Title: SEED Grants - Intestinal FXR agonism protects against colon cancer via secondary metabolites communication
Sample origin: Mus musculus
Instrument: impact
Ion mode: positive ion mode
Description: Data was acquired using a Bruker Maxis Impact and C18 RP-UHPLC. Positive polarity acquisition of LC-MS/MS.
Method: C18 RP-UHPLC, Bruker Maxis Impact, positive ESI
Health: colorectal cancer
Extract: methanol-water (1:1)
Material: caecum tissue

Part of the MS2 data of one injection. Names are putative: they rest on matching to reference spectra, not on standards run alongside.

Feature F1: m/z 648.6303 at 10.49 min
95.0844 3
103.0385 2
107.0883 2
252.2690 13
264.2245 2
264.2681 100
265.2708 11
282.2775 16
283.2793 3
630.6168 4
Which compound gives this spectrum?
Fragments are those of a ceramide. Mass fits Cer 18:1;O2/24:1, C42H81NO3, as [M+H]+.

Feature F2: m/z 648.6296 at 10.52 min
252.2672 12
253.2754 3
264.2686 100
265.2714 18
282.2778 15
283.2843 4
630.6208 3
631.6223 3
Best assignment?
ceramide; Cer 18:1;O2/24:1; C42H81NO3; [M+H]+. Double-bond positions are not determined.

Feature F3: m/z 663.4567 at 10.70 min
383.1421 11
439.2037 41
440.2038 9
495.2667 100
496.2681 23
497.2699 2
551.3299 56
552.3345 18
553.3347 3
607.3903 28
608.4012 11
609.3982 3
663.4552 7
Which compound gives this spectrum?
Neutral formula C42H63O4P ([M+H]+); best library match Tris(2,4-di-tert-butylphenyl)phosphate, SMILES CC(C)(C)c1ccc(OP(=O)(Oc2ccc(C(C)(C)C)cc2C(C)(C)C)Oc2ccc(C(C)(C)C)cc2C(C)(C)C)c(C(C)(C)C)c1. Belongs to Organic phosphoric acids and derivatives.

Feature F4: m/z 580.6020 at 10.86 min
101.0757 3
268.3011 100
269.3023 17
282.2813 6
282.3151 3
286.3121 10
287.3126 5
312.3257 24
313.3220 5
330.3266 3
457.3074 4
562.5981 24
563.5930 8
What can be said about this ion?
Likely formula C38H77NO2 ([M+H]+, ion C38H78NO2+).

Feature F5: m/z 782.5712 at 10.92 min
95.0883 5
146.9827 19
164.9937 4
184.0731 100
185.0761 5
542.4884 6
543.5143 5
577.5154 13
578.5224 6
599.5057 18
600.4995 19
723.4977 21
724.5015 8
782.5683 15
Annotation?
Ion formula C42H82NNaO8P+; adduct and structure open. Likely class: Glycerophospholipids.

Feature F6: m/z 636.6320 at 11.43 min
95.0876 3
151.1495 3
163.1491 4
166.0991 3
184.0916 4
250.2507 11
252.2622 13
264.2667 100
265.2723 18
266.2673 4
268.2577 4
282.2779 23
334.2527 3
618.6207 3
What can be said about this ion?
Level 3: Cer 18:1;O2/23:0 | C41H81NO3 | [M+H]+.

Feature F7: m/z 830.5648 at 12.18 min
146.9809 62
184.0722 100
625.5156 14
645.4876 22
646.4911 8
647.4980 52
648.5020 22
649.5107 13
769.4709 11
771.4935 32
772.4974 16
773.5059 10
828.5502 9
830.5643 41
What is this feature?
Ion formula C46H82NNaO8P+; adduct and structure open. Likely class: Glycerophospholipids.
